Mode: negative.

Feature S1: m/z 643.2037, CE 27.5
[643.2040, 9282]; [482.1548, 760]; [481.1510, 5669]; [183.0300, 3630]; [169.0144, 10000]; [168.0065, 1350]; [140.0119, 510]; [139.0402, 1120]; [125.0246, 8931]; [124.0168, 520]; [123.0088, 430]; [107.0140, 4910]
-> C32H35O14-; most likely C32H36O14 as [M-H]-. No structure assigned.
Annotated peaks: 125.0246 = C6H5O3-; 139.0402 = C7H7O3-; 168.0065 = C7H4O5-•; 169.0144 = C7H5O5-; 183.0300 = C8H7O5-; 481.1510 = C26H25O9-; 643.2040 = C32H35O14- precursor

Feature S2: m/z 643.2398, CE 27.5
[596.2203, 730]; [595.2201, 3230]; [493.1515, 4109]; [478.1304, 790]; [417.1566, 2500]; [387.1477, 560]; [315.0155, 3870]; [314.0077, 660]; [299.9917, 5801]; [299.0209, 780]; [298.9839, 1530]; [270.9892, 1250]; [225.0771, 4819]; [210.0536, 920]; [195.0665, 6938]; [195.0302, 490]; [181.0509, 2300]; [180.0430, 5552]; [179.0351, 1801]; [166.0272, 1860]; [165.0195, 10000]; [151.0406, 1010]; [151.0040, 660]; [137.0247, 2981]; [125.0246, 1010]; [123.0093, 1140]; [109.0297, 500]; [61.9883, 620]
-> C33H39O13-; most likely C33H40O13 as [M-H]-. No structure assigned. Class: Furanoid lignans.
Annotated peaks: 109.0297 = C6H5O2-; 125.0246 = C6H5O3-; 137.0247 = C7H5O3-; 151.0406 = C8H7O3-; 165.0195 = C8H5O4-; 166.0272 = C8H6O4-•; 179.0351 = C9H7O4-; 180.0430 = C9H8O4-•; 181.0509 = C9H9O4-; 195.0302 = C9H7O5-; 195.0665 = C10H11O4-; 225.0771 = C11H13O5-; 417.1566 = C22H25O8-; 493.1515 = C27H25O9-; 595.2201 = C32H35O11-
Candidates for C33H40O13 [M-H]-, with the chance of each: COc1cc(C(O)C(CO)Oc2c(OC)cc(C3OCC4C(c5cc(OC)c(O)c(OC)c5)OCC34)cc2OC)cc(OC)c1O: 0.28; COc1cc(C2OCC3C(c4cc(OC)c(OC(CO)C(O)c5ccc(OC)c(O)c5OC)c(OC)c4)OCC23)cc(OC)c1O: 0.12; other: 0.60

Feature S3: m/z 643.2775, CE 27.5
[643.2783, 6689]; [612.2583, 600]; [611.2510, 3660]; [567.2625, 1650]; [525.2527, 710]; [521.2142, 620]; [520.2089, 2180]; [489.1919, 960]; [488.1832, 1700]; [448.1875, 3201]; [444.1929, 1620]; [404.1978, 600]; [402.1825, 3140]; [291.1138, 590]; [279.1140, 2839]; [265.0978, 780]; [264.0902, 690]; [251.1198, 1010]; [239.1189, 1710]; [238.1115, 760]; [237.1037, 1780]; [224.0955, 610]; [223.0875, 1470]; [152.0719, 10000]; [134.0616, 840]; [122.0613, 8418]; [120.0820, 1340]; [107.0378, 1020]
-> C35H39N4O8-; most likely C35H40N4O8 as [M-H]-. No structure assigned. Class: Tetrapyrroles and derivatives.
Annotated peaks: 107.0378 = C6H5NO-•; 120.0820 = C8H10N-; 122.0613 = C7H8NO-; 134.0616 = C8H8NO-; 152.0719 = C8H10NO2-; 223.0875 = C14H11N2O-; 237.1037 = C15H13N2O-; 239.1189 = C15H15N2O-; 251.1198 = C16H15N2O-; 265.0978 = C16H13N2O2-; 279.1140 = C17H15N2O2-; 291.1138 = C18H15N2O2-; 402.1825 = C24H24N3O3-; 404.1978 = C24H26N3O3-; 444.1929 = C26H26N3O4-; 448.1875 = C25H26N3O5-; 488.1832 = C27H26N3O6-; 489.1919 = C29H29O7-; 520.2089 = C28H30N3O7-; 567.2625 = C33H35N4O5-; 611.2510 = C34H35N4O7-; 643.2783 = C35H39N4O8- precursor
Candidates for C35H40N4O8 [M-H]-, with the chance of each: C=CC1=C(C)C(Cc2[nH]c(C3c4[nH]c(Cc5[nH]c(C=O)c(C)c5CCO)c(C)c4C(=O)C3C(=O)OC)c(CCC(=O)O)c2C)NC1=O: 0.29; other: 0.71

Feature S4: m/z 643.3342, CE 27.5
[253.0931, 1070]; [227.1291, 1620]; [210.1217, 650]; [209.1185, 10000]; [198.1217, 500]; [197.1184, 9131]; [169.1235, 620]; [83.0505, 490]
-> Composition C32H51O13-; not identified further.
Annotated peaks: 83.0505 = C5H7O-; 169.1235 = C10H17O2-; 197.1184 = C11H17O3-; 209.1185 = C12H17O3-; 227.1291 = C12H19O4-; 253.0931 = C9H17O8-

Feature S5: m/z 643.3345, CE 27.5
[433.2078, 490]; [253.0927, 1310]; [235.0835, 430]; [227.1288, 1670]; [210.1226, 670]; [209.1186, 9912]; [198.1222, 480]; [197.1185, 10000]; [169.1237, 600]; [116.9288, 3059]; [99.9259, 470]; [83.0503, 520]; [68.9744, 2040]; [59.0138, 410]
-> Composition C32H51O13-; not identified further.
Annotated peaks: 59.0138 = C2H3O2-; 83.0503 = C5H7O-; 169.1237 = C10H17O2-; 197.1185 = C11H17O3-; 209.1186 = C12H17O3-; 227.1288 = C12H19O4-; 235.0835 = C9H15O7-; 253.0927 = C9H17O8-; 433.2078 = C20H33O10-

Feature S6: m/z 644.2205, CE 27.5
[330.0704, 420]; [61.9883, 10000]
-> No annotation.

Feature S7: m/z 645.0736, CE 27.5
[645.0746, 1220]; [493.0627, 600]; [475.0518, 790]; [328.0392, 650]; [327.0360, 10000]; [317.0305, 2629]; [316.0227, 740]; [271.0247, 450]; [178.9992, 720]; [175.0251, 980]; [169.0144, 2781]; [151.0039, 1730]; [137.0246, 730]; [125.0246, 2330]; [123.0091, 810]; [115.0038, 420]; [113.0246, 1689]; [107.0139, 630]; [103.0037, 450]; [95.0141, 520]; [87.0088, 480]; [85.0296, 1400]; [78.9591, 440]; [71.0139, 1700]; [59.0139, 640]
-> Composition C28H21O18-; not identified further.
Annotated peaks: 59.0139 = C2H3O2-; 71.0139 = C3H3O2-; 85.0296 = C4H5O2-; 87.0088 = C3H3O3-; 95.0141 = C5H3O2-; 103.0037 = C3H3O4-; 113.0246 = C5H5O3-; 115.0038 = C4H3O4-; 125.0246 = C6H5O3-; 137.0246 = C7H5O3-; 169.0144 = C7H5O5-; 175.0251 = C6H7O6-; 317.0305 = C15H9O8-; 327.0360 = C13H11O10-; 475.0518 = C21H15O13-; 493.0627 = C21H17O14-; 645.0746 = C28H21O18- precursor

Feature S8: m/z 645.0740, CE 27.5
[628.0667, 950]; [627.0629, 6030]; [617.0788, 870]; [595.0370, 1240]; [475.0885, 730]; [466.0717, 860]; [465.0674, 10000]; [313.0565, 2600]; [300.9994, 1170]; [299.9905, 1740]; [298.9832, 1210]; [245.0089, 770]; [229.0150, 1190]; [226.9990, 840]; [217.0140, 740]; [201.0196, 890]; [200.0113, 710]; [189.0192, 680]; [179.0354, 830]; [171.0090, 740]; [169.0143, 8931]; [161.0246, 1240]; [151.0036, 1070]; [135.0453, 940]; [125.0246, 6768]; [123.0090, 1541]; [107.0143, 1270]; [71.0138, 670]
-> C28H21O18-; most likely C28H22O18 as [M-H]-. No structure assigned.
Annotated peaks: 71.0138 = C3H3O2-; 125.0246 = C6H5O3-; 135.0453 = C8H7O2-; 161.0246 = C9H5O3-; 169.0143 = C7H5O5-; 179.0354 = C9H7O4-; 313.0565 = C13H13O9-; 465.0674 = C20H17O13-; 595.0370 = C27H15O16-; 617.0788 = C27H21O17-; 627.0629 = C28H19O17-

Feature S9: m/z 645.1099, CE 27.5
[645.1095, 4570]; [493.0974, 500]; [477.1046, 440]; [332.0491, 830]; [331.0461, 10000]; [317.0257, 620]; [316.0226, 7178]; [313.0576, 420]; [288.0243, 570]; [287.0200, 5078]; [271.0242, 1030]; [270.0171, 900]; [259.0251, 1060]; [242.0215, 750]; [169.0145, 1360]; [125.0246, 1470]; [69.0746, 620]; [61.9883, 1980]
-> Composition C29H25O17-; not identified further.
Annotated peaks: 125.0246 = C6H5O3-; 169.0145 = C7H5O5-; 259.0251 = C13H7O6-; 313.0576 = C13H13O9-; 316.0226 = C15H8O8-•; 331.0461 = C16H11O8-; 477.1046 = C22H21O12-; 645.1095 = C29H25O17- precursor

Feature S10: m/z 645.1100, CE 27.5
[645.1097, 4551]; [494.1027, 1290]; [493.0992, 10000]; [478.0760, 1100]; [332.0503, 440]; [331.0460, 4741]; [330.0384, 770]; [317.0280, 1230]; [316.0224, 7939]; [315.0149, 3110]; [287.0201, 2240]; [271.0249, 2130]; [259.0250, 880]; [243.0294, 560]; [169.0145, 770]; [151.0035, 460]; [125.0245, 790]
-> C29H25O17-; most likely C29H26O17 as [M-H]-. No structure assigned. Class: Flavonoids.
Annotated peaks: 125.0245 = C6H5O3-; 169.0145 = C7H5O5-; 243.0294 = C13H7O5-; 259.0250 = C13H7O6-; 316.0224 = C15H8O8-•; 331.0460 = C16H11O8-; 478.0760 = C21H18O13-•; 493.0992 = C22H21O13-; 645.1097 = C29H25O17- precursor

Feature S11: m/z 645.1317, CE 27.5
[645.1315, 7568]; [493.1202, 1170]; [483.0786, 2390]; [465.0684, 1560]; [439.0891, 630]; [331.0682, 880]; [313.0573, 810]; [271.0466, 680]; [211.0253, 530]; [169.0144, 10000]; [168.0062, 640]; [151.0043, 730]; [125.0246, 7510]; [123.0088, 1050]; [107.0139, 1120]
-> C26H29O19-; most likely C26H30O19 as [M-H]-. No structure assigned. Class: Tannins.
Annotated peaks: 125.0246 = C6H5O3-; 169.0144 = C7H5O5-; 211.0253 = C9H7O6-; 271.0466 = C11H11O8-; 313.0573 = C13H13O9-; 331.0682 = C13H15O10-; 439.0891 = C19H19O12-; 465.0684 = C20H17O13-; 483.0786 = C20H19O14-; 493.1202 = C19H25O15-; 645.1315 = C26H29O19- precursor

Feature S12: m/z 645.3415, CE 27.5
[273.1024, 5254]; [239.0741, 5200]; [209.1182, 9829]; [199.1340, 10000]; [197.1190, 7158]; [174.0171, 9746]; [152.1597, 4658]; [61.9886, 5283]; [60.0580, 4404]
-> No confident match or formula.

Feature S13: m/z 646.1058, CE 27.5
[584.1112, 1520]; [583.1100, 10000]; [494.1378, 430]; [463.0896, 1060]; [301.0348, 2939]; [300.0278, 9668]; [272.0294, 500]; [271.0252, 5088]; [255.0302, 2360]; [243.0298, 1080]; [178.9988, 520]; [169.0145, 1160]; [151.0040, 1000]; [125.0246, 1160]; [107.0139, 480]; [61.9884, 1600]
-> Unassigned.

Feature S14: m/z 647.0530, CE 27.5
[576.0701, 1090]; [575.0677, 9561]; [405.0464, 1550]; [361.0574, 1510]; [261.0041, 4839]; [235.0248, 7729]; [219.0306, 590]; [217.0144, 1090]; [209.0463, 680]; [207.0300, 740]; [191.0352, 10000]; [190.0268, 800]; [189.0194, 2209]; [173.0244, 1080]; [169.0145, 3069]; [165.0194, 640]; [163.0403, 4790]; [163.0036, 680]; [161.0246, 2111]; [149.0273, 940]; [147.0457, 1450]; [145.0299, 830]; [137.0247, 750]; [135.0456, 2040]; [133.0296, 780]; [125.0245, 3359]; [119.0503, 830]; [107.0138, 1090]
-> C27H19O19-; most likely C27H20O19 as [M-H]-. No structure assigned.
Annotated peaks: 119.0503 = C8H7O-; 125.0245 = C6H5O3-; 133.0296 = C8H5O2-; 135.0456 = C8H7O2-; 137.0247 = C7H5O3-; 145.0299 = C9H5O2-; 147.0457 = C9H7O2-; 161.0246 = C9H5O3-; 163.0403 = C9H7O3-; 165.0194 = C8H5O4-; 169.0145 = C7H5O5-; 191.0352 = C10H7O4-; 207.0300 = C10H7O5-; 209.0463 = C10H9O5-; 219.0306 = C11H7O5-; 235.0248 = C11H7O6-; 361.0574 = C17H13O9-; 405.0464 = C18H13O11-; 575.0677 = C25H19O16-

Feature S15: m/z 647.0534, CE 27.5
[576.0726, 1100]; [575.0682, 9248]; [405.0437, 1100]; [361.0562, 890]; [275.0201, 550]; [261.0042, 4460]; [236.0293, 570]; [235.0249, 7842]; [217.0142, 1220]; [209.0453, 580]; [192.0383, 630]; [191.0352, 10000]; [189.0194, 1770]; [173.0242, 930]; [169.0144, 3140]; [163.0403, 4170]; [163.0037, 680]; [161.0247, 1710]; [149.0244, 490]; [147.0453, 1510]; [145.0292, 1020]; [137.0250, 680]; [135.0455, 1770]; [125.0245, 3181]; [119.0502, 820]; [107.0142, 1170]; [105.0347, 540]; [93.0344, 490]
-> C27H19O19-; most likely C27H20O19 as [M-H]-. No structure assigned.
Annotated peaks: 93.0344 = C6H5O-; 105.0347 = C7H5O-; 119.0502 = C8H7O-; 125.0245 = C6H5O3-; 135.0455 = C8H7O2-; 137.0250 = C7H5O3-; 145.0292 = C9H5O2-; 147.0453 = C9H7O2-; 149.0244 = C8H5O3-; 161.0247 = C9H5O3-; 163.0403 = C9H7O3-; 169.0144 = C7H5O5-; 191.0352 = C10H7O4-; 209.0453 = C10H9O5-; 235.0249 = C11H7O6-; 275.0201 = C13H7O7-; 361.0562 = C17H13O9-; 575.0682 = C25H19O16-

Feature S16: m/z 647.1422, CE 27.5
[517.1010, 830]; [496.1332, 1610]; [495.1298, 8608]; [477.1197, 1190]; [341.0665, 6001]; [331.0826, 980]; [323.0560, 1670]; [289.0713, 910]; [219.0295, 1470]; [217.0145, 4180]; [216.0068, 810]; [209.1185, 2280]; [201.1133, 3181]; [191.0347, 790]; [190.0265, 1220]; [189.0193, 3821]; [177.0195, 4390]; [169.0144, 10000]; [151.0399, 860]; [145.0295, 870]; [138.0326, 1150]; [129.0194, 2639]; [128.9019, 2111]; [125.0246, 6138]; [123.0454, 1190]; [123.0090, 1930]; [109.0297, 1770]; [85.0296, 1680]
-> C33H27O14-; most likely C33H28O14 as [M-H]-. No structure assigned.
Annotated peaks: 85.0296 = C4H5O2-; 109.0297 = C6H5O2-; 123.0454 = C7H7O2-; 125.0246 = C6H5O3-; 129.0194 = C5H5O4-; 138.0326 = C7H6O3-•; 145.0295 = C9H5O2-; 151.0399 = C8H7O3-; 169.0144 = C7H5O5-; 177.0195 = C9H5O4-; 190.0265 = C10H6O4-•; 191.0347 = C10H7O4-; 219.0295 = C11H7O5-; 289.0713 = C15H13O6-; 323.0560 = C18H11O6-; 331.0826 = C17H15O7-; 341.0665 = C18H13O7-; 477.1197 = C26H21O9-; 495.1298 = C26H23O10-; 517.1010 = C24H21O13-

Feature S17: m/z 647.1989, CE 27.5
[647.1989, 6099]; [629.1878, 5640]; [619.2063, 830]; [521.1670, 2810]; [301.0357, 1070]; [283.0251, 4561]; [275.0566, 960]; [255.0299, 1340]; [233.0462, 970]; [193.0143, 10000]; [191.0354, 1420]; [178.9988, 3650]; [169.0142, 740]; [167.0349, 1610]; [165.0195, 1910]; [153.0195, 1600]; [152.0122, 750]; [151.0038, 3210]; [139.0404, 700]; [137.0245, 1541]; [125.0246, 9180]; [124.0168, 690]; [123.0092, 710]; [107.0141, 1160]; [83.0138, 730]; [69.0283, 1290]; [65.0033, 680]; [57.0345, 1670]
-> C31H35O15-; most likely C31H36O15 as [M-H]-. No structure assigned.
Annotated peaks: 57.0345 = C3H5O-; 65.0033 = C4HO-; 83.0138 = C4H3O2-; 125.0246 = C6H5O3-; 137.0245 = C7H5O3-; 139.0404 = C7H7O3-; 153.0195 = C7H5O4-; 165.0195 = C8H5O4-; 167.0349 = C8H7O4-; 169.0142 = C7H5O5-; 191.0354 = C10H7O4-; 193.0143 = C9H5O5-; 233.0462 = C12H9O5-; 275.0566 = C14H11O6-; 301.0357 = C15H9O7-; 521.1670 = C25H29O12-; 629.1878 = C31H33O14-; 647.1989 = C31H35O15- precursor

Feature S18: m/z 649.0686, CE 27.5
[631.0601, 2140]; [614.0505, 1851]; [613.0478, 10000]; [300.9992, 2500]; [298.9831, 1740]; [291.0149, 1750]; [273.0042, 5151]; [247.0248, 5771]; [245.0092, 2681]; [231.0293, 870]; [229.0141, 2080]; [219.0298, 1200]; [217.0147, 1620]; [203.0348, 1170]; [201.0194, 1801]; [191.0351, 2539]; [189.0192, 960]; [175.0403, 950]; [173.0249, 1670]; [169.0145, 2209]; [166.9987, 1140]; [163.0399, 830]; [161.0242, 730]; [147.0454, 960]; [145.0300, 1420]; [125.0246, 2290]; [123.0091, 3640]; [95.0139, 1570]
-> C27H21O19-; most likely C27H22O19 as [M-H]-. No structure assigned. Class: Tannins.
Annotated peaks: 95.0139 = C5H3O2-; 125.0246 = C6H5O3-; 145.0300 = C9H5O2-; 147.0454 = C9H7O2-; 161.0242 = C9H5O3-; 163.0399 = C9H7O3-; 169.0145 = C7H5O5-; 175.0403 = C10H7O3-; 191.0351 = C10H7O4-; 203.0348 = C11H7O4-; 219.0298 = C11H7O5-; 231.0293 = C12H7O5-; 247.0248 = C12H7O6-; 291.0149 = C13H7O8-; 613.0478 = C27H17O17-; 631.0601 = C27H19O18-

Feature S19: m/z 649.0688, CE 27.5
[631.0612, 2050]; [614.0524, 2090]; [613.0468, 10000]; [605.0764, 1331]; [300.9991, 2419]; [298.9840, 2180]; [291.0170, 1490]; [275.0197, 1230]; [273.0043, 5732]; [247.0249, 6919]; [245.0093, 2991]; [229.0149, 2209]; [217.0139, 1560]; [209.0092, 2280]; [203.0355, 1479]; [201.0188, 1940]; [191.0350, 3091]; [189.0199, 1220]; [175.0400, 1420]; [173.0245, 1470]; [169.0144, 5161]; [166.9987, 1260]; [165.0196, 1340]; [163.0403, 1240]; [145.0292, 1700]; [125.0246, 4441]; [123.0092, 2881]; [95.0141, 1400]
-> C27H21O19-; most likely C27H22O19 as [M-H]-. No structure assigned. Class: Tannins.
Annotated peaks: 95.0141 = C5H3O2-; 125.0246 = C6H5O3-; 145.0292 = C9H5O2-; 163.0403 = C9H7O3-; 165.0196 = C8H5O4-; 169.0144 = C7H5O5-; 175.0400 = C10H7O3-; 191.0350 = C10H7O4-; 203.0355 = C11H7O4-; 209.0092 = C9H5O6-; 247.0249 = C12H7O6-; 275.0197 = C13H7O7-; 613.0468 = C27H17O17-

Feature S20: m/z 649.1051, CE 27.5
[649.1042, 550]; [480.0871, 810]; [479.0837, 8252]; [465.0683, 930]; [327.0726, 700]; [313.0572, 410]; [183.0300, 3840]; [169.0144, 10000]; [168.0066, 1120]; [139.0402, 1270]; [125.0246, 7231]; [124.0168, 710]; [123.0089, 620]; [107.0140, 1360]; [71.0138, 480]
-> Level 3: related to the [M-H]- ion of 1,2,6-Trigalloylglucose, O=C(OCC1OC(OC(=O)c2cc(O)c(O)c(O)c2)C(OC(=O)c2cc(O)c(O)c(O)c2)C(O)C1O)c1cc(O)c(O)c(O)c1, with +CH2 (+14.0157 Da). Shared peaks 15, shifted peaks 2. That gives C28H26O18 ([M-H]-). Most simply one more CH2 (methylated form or homolog), position undetermined. The scaffold is a hypothesis.
Annotated peaks: 71.0138 = C3H3O2-; 125.0246 = C6H5O3-; 139.0402 = C7H7O3-; 168.0066 = C7H4O5-•; 169.0144 = C7H5O5-; 183.0300 = C8H7O5-; 313.0572 = C13H13O9-; 327.0726 = C14H15O9-; 465.0683 = C20H17O13-; 479.0837 = C21H19O13-; 649.1042 = C28H25O18- precursor

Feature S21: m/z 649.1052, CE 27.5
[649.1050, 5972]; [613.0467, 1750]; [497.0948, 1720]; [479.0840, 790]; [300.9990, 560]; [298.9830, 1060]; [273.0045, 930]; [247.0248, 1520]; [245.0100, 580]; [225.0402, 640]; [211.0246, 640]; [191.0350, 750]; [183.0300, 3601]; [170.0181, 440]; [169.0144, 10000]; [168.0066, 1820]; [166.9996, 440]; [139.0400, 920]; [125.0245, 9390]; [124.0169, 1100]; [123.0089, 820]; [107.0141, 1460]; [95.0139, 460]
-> C28H25O18-; most likely C28H26O18 as [M-H]-. No structure assigned.
Annotated peaks: 95.0139 = C5H3O2-; 124.0169 = C6H4O3-•; 125.0245 = C6H5O3-; 139.0400 = C7H7O3-; 168.0066 = C7H4O5-•; 169.0144 = C7H5O5-; 183.0300 = C8H7O5-; 191.0350 = C10H7O4-; 211.0246 = C9H7O6-; 225.0402 = C10H9O6-; 247.0248 = C12H7O6-; 479.0840 = C21H19O13-; 497.0948 = C21H21O14-; 649.1050 = C28H25O18- precursor

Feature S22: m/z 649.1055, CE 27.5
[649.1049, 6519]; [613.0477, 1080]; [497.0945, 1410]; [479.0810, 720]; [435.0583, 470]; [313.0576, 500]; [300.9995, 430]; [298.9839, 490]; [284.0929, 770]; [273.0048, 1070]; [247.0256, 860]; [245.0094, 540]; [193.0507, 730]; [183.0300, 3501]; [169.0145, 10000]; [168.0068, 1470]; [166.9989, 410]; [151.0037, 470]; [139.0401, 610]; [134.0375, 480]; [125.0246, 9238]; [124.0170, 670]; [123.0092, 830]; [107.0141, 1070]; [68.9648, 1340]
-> C28H25O18-; most likely C28H26O18 as [M-H]-. No structure assigned.
Annotated peaks: 125.0246 = C6H5O3-; 139.0401 = C7H7O3-; 168.0068 = C7H4O5-•; 169.0145 = C7H5O5-; 183.0300 = C8H7O5-; 193.0507 = C10H9O4-; 247.0256 = C12H7O6-; 313.0576 = C13H13O9-; 435.0583 = C19H15O12-; 497.0945 = C21H21O14-; 649.1049 = C28H25O18- precursor

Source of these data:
Source given for the study: Persicaria chinensis
Acquired on: Q Exactive
Title: Reference metabolome of Persicaria chinensis, several tissues, redundant spectra removed
